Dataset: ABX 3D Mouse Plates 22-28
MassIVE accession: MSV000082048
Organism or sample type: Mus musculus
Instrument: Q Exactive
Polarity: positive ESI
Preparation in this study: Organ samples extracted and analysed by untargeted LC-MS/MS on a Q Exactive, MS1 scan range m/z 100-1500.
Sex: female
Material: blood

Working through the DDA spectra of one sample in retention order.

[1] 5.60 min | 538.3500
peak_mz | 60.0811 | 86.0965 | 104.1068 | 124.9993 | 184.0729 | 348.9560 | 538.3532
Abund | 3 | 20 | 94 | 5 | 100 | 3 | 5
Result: Lipid LPC 18:1;O (C26H52NO8P, [M+H]+); chains and positions are not fixed.
Assigned peaks: 86.0965 = C5H12N+ | 104.1068 = C5H14NO+ | 124.9993 = C2H6O4P+ | 184.0729 = C5H15NO4P+ | 538.3532 = precursor

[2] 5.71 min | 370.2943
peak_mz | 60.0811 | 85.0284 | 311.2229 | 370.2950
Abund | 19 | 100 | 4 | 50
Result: CAR 14:1, C21H39NO4, [M+H]+; acylcarnitine by its class-specific fragments.
Assigned peaks: 60.0811 = C3H10N+ | 85.0284 = C4H5O2+ | 370.2950 = precursor

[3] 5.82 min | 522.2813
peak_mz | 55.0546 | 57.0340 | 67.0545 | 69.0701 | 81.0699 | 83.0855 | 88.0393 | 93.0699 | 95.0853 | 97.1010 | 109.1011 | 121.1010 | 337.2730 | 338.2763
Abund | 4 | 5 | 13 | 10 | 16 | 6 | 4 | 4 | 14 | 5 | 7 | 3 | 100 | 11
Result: Ion formula C24H45NO9P+; adduct and structure open. Class: Glycerophospholipids.
Assigned peaks: 55.0546 = C4H7+ | 57.0340 = C3H5O+ | 67.0545 = C5H7+ | 69.0701 = C5H9+ | 81.0699 = C6H9+ | 83.0855 = C6H11+ | 88.0393 = C3H6NO2+ | 95.0853 = C7H11+ | 97.1010 = C7H13+ | 109.1011 = C8H13+ | 337.2730 = C21H37O3+

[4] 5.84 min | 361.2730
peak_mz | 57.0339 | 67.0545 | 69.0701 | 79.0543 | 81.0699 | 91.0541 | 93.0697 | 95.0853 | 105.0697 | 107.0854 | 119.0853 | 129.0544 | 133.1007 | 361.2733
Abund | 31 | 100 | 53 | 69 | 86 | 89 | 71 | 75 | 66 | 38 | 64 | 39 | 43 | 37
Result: Ion formula C23H37O3+; adduct and structure open.
Assigned peaks: 57.0339 = C3H5O+ | 67.0545 = C5H7+ | 69.0701 = C5H9+ | 79.0543 = C6H7+ | 81.0699 = C6H9+ | 91.0541 = C7H7+ | 93.0697 = C7H9+ | 95.0853 = C7H11+ | 105.0697 = C8H9+ | 107.0854 = C8H11+ | 119.0853 = C9H11+ | 129.0544 = C6H9O3+ | 133.1007 = C10H13+ | 361.2733 = precursor

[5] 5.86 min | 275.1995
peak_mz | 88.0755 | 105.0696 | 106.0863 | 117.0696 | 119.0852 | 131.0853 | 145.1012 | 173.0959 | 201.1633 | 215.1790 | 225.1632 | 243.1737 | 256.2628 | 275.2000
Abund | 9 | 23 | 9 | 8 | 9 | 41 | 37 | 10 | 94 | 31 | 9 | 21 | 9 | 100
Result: Ion formula C18H27O2+; adduct and structure open.
Assigned peaks: 105.0696 = C8H9+ | 117.0696 = C9H9+ | 119.0852 = C9H11+ | 131.0853 = C10H11+ | 145.1012 = C11H13+ | 173.0959 = C12H13O+ | 201.1633 = C15H21+ (C3H6O2 lost) | 215.1790 = C16H23+ (C2H4O2 lost) | 225.1632 = C17H21+ (CH6O2 lost) | 243.1737 = C17H23O+ (CH4O lost) | 275.2000 = precursor

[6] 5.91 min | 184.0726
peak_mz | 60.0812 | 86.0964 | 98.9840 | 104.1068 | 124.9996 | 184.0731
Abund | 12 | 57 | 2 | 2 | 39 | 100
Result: Ion formula C5H15NO4P+; adduct and structure open. Possibly formed in the source.
Assigned peaks: 60.0812 = C3H10N+ | 86.0964 = C5H12N+ (H3PO4 lost) | 98.9840 = H4O4P+ (C5H11N lost) | 124.9996 = C2H6O4P+ (C3H9N lost) | 184.0731 = precursor

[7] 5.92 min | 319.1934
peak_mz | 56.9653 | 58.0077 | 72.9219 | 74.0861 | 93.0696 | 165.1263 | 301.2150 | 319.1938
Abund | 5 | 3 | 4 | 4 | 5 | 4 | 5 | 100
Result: No confident match or formula.

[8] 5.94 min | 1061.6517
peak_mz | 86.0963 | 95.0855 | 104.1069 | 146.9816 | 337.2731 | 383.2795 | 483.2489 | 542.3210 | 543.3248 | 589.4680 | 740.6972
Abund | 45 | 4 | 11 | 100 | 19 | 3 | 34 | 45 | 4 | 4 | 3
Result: Ion formula C52H100N2NaO14P2+; adduct and structure open. Class: Glycerophospholipids.
Assigned peaks: 86.0963 = C5H12N+ | 104.1069 = C5H14NO+ | 146.9816 = C2H5NaO4P+

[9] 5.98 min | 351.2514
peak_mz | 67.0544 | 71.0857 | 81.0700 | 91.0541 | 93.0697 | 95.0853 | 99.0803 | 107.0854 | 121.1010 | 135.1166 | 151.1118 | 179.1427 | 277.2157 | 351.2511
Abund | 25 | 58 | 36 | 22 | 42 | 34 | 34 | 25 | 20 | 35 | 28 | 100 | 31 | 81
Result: Ion formula C21H35O4+; adduct and structure open.
Assigned peaks: 67.0544 = C5H7+ | 71.0857 = C5H11+ | 81.0700 = C6H9+ | 91.0541 = C7H7+ | 93.0697 = C7H9+ | 95.0853 = C7H11+ | 99.0803 = C6H11O+ | 107.0854 = C8H11+ | 121.1010 = C9H13+ | 135.1166 = C10H15+ | 151.1118 = C10H15O+ | 179.1427 = C12H19O+ | 277.2157 = C18H29O2+ (C3H6O2 lost) | 351.2511 = precursor

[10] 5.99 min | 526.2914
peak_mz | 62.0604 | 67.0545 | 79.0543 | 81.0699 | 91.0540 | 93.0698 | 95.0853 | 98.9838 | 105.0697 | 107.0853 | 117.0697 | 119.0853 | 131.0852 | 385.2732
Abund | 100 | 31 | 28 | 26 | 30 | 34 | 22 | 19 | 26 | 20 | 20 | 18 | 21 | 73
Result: lysophosphatidylethanolamine; LPE 22:6; C27H44NO7P; [M+H]+.
Assigned peaks: 62.0604 = C2H8NO+ | 67.0545 = C5H7+ | 79.0543 = C6H7+ | 81.0699 = C6H9+ | 91.0540 = C7H7+ | 93.0698 = C7H9+ | 95.0853 = C7H11+ | 98.9838 = H4O4P+ | 105.0697 = C8H9+ | 107.0853 = C8H11+ | 117.0697 = C9H9+ | 119.0853 = C9H11+ | 131.0852 = C10H11+ | 385.2732 = C25H37O3+

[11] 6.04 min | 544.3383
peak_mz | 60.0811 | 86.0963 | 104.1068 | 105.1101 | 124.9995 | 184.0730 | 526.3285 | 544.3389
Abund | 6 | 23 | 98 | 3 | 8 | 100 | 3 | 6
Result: [M+H]+ of LPC 20:4, C28H50NO7P (rule-based lipid annotation). Double-bond position and branching are not determined.
Assigned peaks: 60.0811 = C3H10N+ | 86.0963 = C5H12N+ | 104.1068 = C5H14NO+ | 124.9995 = C2H6O4P+ | 184.0730 = C5H15NO4P+ | 544.3389 = precursor

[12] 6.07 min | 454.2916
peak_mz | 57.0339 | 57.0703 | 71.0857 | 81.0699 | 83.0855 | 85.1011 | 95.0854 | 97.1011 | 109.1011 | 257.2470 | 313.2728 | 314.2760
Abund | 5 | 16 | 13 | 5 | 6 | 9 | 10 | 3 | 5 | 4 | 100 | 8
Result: lysophosphatidylethanolamine; LPE 16:0; C21H44NO7P; [M+H]+.
Assigned peaks: 57.0339 = C3H5O+ | 57.0703 = C4H9+ | 71.0857 = C5H11+ | 81.0699 = C6H9+ | 83.0855 = C6H11+ | 85.1011 = C6H13+ | 95.0854 = C7H11+ | 109.1011 = C8H13+ | 313.2728 = C19H37O3+

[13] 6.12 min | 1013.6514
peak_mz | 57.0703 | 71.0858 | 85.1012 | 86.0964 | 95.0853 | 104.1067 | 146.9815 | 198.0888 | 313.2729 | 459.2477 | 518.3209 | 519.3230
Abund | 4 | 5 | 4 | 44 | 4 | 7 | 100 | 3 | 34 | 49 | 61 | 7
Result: Ion formula C48H100N2NaO14P2+; adduct and structure open. Class: Glycerophospholipids.
Assigned peaks: 57.0703 = C4H9+ | 71.0858 = C5H11+ | 86.0964 = C5H12N+ | 104.1067 = C5H14NO+ | 146.9815 = C2H5NaO4P+ | 518.3209 = C24H50NNaO7P+

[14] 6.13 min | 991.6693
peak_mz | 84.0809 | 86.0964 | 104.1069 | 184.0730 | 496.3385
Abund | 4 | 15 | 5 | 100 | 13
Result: Ion formula C48H101N2O14P2+; adduct and structure open. Class: Glycerophospholipids.
Assigned peaks: 86.0964 = C5H12N+ | 104.1069 = C5H14NO+ | 184.0730 = C5H15NO4P+ | 496.3385 = C24H51NO7P+

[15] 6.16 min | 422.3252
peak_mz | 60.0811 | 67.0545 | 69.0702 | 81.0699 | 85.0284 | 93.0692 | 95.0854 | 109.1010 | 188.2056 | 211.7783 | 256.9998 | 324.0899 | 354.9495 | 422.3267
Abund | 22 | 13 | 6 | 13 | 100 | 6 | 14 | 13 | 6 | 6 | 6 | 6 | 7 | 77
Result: Ion formula C25H44NO4+; adduct and structure open. Class: Fatty Acyls.
Assigned peaks: 60.0811 = C3H10N+ | 67.0545 = C5H7+ | 69.0702 = C5H9+ | 81.0699 = C6H9+ | 85.0284 = C4H5O2+ | 93.0692 = C7H9+ | 95.0854 = C7H11+ | 109.1010 = C8H13+ | 422.3267 = precursor

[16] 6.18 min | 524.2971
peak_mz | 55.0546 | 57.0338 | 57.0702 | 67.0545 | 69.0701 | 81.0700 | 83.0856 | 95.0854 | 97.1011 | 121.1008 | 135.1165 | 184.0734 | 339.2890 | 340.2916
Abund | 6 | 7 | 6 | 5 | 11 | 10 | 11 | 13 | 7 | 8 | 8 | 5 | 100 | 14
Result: Ion formula C24H47NO9P+; adduct and structure open. Class: Glycerophospholipids.
Assigned peaks: 55.0546 = C4H7+ | 57.0338 = C3H5O+ | 57.0702 = C4H9+ | 67.0545 = C5H7+ | 69.0701 = C5H9+ | 81.0700 = C6H9+ | 83.0856 = C6H11+ | 95.0854 = C7H11+ | 97.1011 = C7H13+ | 121.1008 = C9H13+ | 135.1165 = C10H15+ | 184.0734 = C5H15NO4P+ | 339.2890 = C21H39O3+

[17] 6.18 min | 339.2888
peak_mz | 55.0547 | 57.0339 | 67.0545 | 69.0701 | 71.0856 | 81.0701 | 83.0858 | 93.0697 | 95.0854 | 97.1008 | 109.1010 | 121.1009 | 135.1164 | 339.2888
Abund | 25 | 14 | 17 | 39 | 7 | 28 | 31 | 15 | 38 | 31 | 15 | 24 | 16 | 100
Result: Ion formula C21H39O3+; adduct and structure open. Class: Glycerolipids. Possibly formed in the source.
Assigned peaks: 55.0547 = C4H7+ | 57.0339 = C3H5O+ | 67.0545 = C5H7+ | 69.0701 = C5H9+ | 71.0856 = C5H11+ | 81.0701 = C6H9+ | 83.0858 = C6H11+ | 93.0697 = C7H9+ | 95.0854 = C7H11+ | 97.1008 = C7H13+ | 109.1010 = C8H13+ | 121.1009 = C9H13+ | 135.1164 = C10H15+ | 339.2888 = precursor

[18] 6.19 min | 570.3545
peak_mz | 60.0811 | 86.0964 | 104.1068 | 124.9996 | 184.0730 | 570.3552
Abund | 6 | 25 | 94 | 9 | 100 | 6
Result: Level 3: LPC 22:5 | C30H52NO7P | [M+H]+. The chain is known only by its carbons and double bonds.
Assigned peaks: 60.0811 = C3H10N+ | 86.0964 = C5H12N+ | 104.1068 = C5H14NO+ | 124.9996 = C2H6O4P+ | 184.0730 = C5H15NO4P+ | 570.3552 = precursor

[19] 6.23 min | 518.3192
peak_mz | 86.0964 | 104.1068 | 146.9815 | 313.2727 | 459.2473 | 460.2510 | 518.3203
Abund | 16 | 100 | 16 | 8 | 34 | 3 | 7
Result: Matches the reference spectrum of LPC 16:0: C24H50NO7P, ion [M+Na]+. Compound class: lysophosphatidylcholine.
Assigned peaks: 86.0964 = C5H12N+ | 104.1068 = C5H14NO+ | 146.9815 = C2H5NaO4P+ | 313.2727 = C19H37O3+ | 459.2473 = C21H41NaO7P+ (C3H9N lost) | 518.3203 = precursor

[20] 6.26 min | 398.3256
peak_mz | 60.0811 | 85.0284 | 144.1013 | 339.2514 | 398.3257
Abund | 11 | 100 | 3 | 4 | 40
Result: acylcarnitine; CAR 16:1; C23H43NO4; [M+H]+.
Assigned peaks: 60.0811 = C3H10N+ | 85.0284 = C4H5O2+ | 398.3257 = precursor

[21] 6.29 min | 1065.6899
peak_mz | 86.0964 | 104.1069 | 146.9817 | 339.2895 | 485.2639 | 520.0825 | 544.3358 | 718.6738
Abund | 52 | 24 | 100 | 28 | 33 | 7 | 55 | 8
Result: Ion formula C52H104N2NaO14P2+; adduct and structure open. Class: Glycerophospholipids.
Assigned peaks: 86.0964 = C5H12N+ | 104.1069 = C5H14NO+ | 146.9817 = C2H5NaO4P+

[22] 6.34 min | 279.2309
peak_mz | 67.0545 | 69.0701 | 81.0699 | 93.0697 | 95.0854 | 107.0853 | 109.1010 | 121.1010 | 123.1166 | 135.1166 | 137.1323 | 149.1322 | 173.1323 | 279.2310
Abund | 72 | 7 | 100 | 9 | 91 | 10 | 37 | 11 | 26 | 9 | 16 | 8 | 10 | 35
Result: Ion formula C18H31O2+; adduct and structure open. Class: Fatty Acyls.
Assigned peaks: 67.0545 = C5H7+ | 69.0701 = C5H9+ | 81.0699 = C6H9+ | 93.0697 = C7H9+ | 95.0854 = C7H11+ | 107.0853 = C8H11+ | 109.1010 = C8H13+ | 121.1010 = C9H13+ | 123.1166 = C9H15+ | 135.1166 = C10H15+ | 137.1323 = C10H17+ | 149.1322 = C11H17+ | 279.2310 = precursor

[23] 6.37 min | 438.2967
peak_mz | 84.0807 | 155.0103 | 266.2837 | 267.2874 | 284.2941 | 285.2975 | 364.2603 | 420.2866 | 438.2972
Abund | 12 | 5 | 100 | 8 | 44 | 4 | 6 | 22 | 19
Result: [M+H]+ of LPE O-16:1, C21H44NO6P; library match, given at the level the spectrum supports. Double-bond position and branching are not determined. Class: ether lysophosphatidylethanolamine.
Assigned peaks: 84.0807 = C5H10N+ | 155.0103 = C3H8O5P+ | 266.2837 = C18H36N+ | 284.2941 = C18H38NO+ | 364.2603 = C18H39NO4P+ (C3H6O2 lost) | 420.2866 = C21H43NO5P+ (H2O lost) | 438.2972 = precursor

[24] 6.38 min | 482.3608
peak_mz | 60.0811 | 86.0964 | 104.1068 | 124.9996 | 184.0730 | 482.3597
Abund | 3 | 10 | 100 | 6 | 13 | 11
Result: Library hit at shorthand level: LPC O-16:0 | C24H52NO6P | [M+H]+. (ether lysophosphatidylcholine).
Assigned peaks: 60.0811 = C3H10N+ | 86.0964 = C5H12N+ | 104.1068 = C5H14NO+ | 124.9996 = C2H6O4P+ | 184.0730 = C5H15NO4P+ | 482.3597 = precursor

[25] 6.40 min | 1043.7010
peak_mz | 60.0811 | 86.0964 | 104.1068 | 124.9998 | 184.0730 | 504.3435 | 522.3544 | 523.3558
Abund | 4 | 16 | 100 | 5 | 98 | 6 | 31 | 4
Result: Ion formula C52H105N2O14P2+; adduct and structure open. Class: Glycerophospholipids.
Assigned peaks: 86.0964 = C5H12N+ | 104.1068 = C5H14NO+ | 124.9998 = C2H6O4P+ | 184.0730 = C5H15NO4P+ | 504.3435 = C26H51NO6P+

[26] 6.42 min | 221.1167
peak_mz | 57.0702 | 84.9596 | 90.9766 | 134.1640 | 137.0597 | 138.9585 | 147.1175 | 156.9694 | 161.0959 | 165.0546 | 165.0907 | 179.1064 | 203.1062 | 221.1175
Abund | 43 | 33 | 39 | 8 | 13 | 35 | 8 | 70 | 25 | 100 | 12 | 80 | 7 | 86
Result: Ion formula C13H17O3+; adduct and structure open.
Ranked candidates for C13H16O3 [M+H]+: 1-(5-Acetyl-2-hydroxyphenyl)-3-methylbutan-1-one, CC(=O)c1ccc(O)c(C(=O)CC(C)C)c1 (0.11) | other (0.89)
Assigned peaks: 57.0702 = C4H9+ | 137.0597 = C8H9O2+ (C5H8O lost) | 147.1175 = C11H15+ (C2H2O3 lost) | 161.0959 = C11H13O+ (C2H4O2 lost) | 165.0546 = C9H9O3+ (C4H8 lost) | 165.0907 = C10H13O2+ (C3H4O lost) | 179.1064 = C11H15O2+ (C2H2O lost) | 203.1062 = C13H15O2+ (H2O lost) | 221.1175 = precursor

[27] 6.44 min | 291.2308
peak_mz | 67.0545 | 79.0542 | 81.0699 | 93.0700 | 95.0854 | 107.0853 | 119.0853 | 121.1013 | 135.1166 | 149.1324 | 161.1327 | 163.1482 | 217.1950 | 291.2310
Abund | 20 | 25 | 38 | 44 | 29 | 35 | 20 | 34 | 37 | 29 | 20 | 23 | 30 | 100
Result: Ion formula C19H31O2+; adduct and structure open. Class: Fatty Acyls.
Assigned peaks: 67.0545 = C5H7+ | 79.0542 = C6H7+ | 81.0699 = C6H9+ | 93.0700 = C7H9+ | 95.0854 = C7H11+ | 107.0853 = C8H11+ | 119.0853 = C9H11+ | 121.1013 = C9H13+ | 135.1166 = C10H15+ | 149.1324 = C11H17+ | 161.1327 = C12H17+ | 163.1482 = C12H19+ | 217.1950 = C16H25+ (C3H6O2 lost) | 291.2310 = precursor

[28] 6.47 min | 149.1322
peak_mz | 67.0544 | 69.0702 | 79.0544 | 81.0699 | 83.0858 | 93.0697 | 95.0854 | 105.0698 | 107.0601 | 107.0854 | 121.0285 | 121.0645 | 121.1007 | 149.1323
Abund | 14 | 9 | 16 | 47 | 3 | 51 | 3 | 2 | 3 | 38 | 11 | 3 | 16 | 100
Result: Ion formula C11H17+; adduct and structure open.
Assigned peaks: 67.0544 = C5H7+ (C6H10 lost) | 69.0702 = C5H9+ (C6H8 lost) | 79.0544 = C6H7+ (C5H10 lost) | 81.0699 = C6H9+ (C5H8 lost) | 83.0858 = C6H11+ (C5H6 lost) | 93.0697 = C7H9+ (C4H8 lost) | 95.0854 = C7H11+ (C4H6 lost) | 105.0698 = C8H9+ (C3H8 lost) | 107.0854 = C8H11+ (C3H6 lost) | 121.1007 = C9H13+ (C2H4 lost) | 149.1323 = precursor

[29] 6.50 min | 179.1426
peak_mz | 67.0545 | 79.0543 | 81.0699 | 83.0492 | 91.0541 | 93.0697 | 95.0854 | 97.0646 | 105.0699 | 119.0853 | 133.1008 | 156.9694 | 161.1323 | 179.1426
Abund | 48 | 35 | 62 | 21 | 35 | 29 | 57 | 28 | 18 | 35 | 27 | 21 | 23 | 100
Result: Ion formula C12H19O+; adduct and structure open.
Assigned peaks: 67.0545 = C5H7+ | 79.0543 = C6H7+ | 81.0699 = C6H9+ (C6H10O lost) | 83.0492 = C5H7O+ (C7H12 lost) | 91.0541 = C7H7+ (C5H12O lost) | 93.0697 = C7H9+ (C5H10O lost) | 95.0854 = C7H11+ (C5H8O lost) | 97.0646 = C6H9O+ (C6H10 lost) | 105.0699 = C8H9+ (C4H10O lost) | 119.0853 = C9H11+ (C3H8O lost) | 133.1008 = C10H13+ (C2H6O lost) | 161.1323 = C12H17+ (H2O lost) | 179.1426 = precursor

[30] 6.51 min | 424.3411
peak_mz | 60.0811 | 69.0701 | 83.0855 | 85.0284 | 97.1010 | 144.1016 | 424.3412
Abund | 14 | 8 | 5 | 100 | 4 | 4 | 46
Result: Ion formula C25H46NO4+; adduct and structure open. Class: Fatty Acyls.
Assigned peaks: 60.0811 = C3H10N+ | 69.0701 = C5H9+ | 83.0855 = C6H11+ | 85.0284 = C4H5O2+ | 424.3412 = precursor

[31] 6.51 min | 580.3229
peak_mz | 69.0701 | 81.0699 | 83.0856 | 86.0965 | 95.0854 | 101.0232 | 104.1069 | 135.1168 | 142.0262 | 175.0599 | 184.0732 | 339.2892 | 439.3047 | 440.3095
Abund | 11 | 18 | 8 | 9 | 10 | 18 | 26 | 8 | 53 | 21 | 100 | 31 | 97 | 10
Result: Ion formula C27H51NO10P+; adduct and structure open. Class: Glycerophospholipids.
Assigned peaks: 69.0701 = C5H9+ | 81.0699 = C6H9+ | 83.0856 = C6H11+ | 86.0965 = C5H12N+ | 95.0854 = C7H11+ | 101.0232 = C4H5O3+ | 104.1069 = C5H14NO+ | 135.1168 = C10H15+ | 142.0262 = C2H9NO4P+ | 175.0599 = C7H11O5+ | 184.0732 = C5H15NO4P+ | 339.2892 = C21H39O3+ | 439.3047 = C25H43O6+

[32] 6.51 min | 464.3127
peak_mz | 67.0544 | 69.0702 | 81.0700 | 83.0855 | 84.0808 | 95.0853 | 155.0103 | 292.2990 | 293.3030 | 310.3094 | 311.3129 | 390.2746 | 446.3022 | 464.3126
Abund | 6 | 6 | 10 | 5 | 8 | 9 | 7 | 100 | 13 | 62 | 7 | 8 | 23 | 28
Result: Ion C23H47NO6P+, likely [M+H]+ of C23H46NO6P; structure open. Class: Glycerophospholipids.
Ranked candidates for C23H46NO6P [M+H]+: CCCCCC=CCC=CCCCCCCCCNCCOP(=O)(O)OCC(O)CO (in silico) (0.13) | other (0.87)
Assigned peaks: 67.0544 = C5H7+ | 69.0702 = C5H9+ | 81.0700 = C6H9+ | 83.0855 = C6H11+ | 84.0808 = C5H10N+ | 95.0853 = C7H11+ | 155.0103 = C3H8O5P+ | 292.2990 = C20H38N+ | 310.3094 = C20H40NO+ | 446.3022 = C23H45NO5P+ (H2O lost) | 464.3126 = precursor

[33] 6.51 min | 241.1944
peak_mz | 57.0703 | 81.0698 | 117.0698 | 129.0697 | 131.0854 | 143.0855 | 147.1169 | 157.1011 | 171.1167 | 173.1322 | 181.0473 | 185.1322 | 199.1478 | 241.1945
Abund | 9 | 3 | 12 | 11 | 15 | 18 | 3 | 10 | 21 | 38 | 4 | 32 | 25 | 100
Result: Ion formula C18H25+; adduct and structure open.
Assigned peaks: 57.0703 = C4H9+ | 81.0698 = C6H9+ | 117.0698 = C9H9+ | 129.0697 = C10H9+ | 131.0854 = C10H11+ | 143.0855 = C11H11+ (C7H14 lost) | 147.1169 = C11H15+ (C7H10 lost) | 157.1011 = C12H13+ (C6H12 lost) | 171.1167 = C13H15+ (C5H10 lost) | 173.1322 = C13H17+ (C5H8 lost) | 185.1322 = C14H17+ (C4H8 lost) | 199.1478 = C15H19+ (C3H6 lost) | 241.1945 = precursor
